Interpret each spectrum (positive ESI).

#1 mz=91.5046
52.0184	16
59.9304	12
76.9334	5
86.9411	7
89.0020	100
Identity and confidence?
No confident match or formula. RT = 21.6 min

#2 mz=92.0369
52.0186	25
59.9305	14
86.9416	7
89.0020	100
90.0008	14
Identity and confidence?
Unassigned. RT = 21.8 min

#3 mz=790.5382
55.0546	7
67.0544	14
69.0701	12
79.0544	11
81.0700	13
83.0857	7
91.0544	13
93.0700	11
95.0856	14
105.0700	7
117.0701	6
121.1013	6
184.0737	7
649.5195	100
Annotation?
The ion is C45H77NO8P+. Confidence 1.00. RT = 22.0 min

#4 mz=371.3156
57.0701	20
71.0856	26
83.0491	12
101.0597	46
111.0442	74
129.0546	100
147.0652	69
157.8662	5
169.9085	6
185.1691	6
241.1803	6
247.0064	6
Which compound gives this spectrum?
Putatively Di(2-ethylhexyl) adipate (C22H42O4, [M+H]+): CCCCC(CC)COC(=O)CCCCC(=O)OCC(CC)CCCC. RT = 22.2 min

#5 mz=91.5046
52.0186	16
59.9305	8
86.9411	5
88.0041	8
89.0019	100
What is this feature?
Unassigned. RT = 22.2 min

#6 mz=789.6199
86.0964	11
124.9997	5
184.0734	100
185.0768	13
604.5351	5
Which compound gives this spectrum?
Not annotated. RT = 22.3 min

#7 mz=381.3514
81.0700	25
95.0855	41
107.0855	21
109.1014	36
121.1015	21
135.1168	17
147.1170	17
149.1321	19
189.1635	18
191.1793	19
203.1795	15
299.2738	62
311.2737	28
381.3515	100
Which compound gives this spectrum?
Main product ions: 299.2738 C22H35+, 95.0855 C7H11+. The ion is C28H45+. Likely class: Steroids and steroid derivatives. Confidence 0.98. RT = 22.4 min

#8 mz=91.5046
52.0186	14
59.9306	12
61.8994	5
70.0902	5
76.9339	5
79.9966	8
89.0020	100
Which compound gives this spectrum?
No annotation. RT = 22.5 min

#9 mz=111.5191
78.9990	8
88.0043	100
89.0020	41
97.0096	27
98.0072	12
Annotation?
Not annotated. RT = 22.5 min

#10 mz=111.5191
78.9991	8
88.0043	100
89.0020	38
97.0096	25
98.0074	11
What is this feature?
No confident match or formula. RT = 22.6 min

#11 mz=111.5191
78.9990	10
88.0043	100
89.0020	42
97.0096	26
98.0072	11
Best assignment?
No confident match or formula. RT = 22.8 min

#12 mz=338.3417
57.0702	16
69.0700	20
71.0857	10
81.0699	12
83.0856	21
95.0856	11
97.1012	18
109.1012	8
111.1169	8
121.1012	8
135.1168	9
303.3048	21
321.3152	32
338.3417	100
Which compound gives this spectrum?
FA 22:1 amide, C22H43NO, [M+H]+ (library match). RT = 23.0 min

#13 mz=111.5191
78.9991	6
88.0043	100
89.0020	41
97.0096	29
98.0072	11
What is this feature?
No annotation. RT = 23.0 min

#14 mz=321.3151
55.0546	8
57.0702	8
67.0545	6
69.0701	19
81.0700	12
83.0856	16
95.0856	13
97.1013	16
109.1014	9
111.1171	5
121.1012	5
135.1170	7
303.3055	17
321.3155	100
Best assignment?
The ion is C22H41O+. Likely class: Fatty Acyls. Confidence 1.00. RT = 23.0 min

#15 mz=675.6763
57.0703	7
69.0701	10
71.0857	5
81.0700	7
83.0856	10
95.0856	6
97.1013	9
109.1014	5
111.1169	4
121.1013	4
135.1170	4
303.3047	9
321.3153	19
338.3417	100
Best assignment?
The ion is C44H87N2O2+. Confidence 0.98. RT = 23.0 min

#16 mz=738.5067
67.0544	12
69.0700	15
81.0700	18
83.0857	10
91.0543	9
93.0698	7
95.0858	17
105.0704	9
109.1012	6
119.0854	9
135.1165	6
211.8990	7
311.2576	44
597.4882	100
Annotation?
[M+H]+ of PE 36:5, C41H72NO8P (rule-based lipid annotation). RT = 23.3 min

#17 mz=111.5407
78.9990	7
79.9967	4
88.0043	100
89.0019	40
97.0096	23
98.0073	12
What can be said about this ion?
Not annotated. RT = 23.7 min

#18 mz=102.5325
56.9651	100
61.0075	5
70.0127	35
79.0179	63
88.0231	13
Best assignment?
No confident match or formula. RT = 23.8 min

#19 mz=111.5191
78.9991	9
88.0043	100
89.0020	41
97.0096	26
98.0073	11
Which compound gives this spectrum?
Unassigned. RT = 23.9 min

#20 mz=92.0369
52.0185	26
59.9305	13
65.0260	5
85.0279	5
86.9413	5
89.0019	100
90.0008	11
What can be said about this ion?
No annotation. RT = 24.0 min

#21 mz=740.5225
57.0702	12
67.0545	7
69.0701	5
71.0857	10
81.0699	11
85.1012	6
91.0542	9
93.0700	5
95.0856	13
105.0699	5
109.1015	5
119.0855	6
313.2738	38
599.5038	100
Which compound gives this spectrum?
Assigned ions: 599.5038 C39H67O4+, 313.2738 C19H37O3+. [M+H]+ of PE 36:4, C41H74NO8P (rule-based lipid annotation). RT = 24.0 min

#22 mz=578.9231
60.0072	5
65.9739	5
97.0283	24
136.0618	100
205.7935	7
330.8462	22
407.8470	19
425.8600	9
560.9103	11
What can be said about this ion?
Peaks explained: 97.0283 C5H5O2+, 65.9739 CHKN+, 60.0072 CH2NO2+. Formula C16H7BrF2N8O7 ([M+K]+), rings plus double bonds: 16. No structure assigned. RT = 26.3 min

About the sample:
Instrument: Q Exactive HF
Preparation in this study: Untargeted LC-MS on Q Exactive HF with data-dependent acquisition, reversed-phase and HILIC, positive mode.
Sample: method: reversed-phase LC, positive mode, DDA; run type: pooled QC
Dataset: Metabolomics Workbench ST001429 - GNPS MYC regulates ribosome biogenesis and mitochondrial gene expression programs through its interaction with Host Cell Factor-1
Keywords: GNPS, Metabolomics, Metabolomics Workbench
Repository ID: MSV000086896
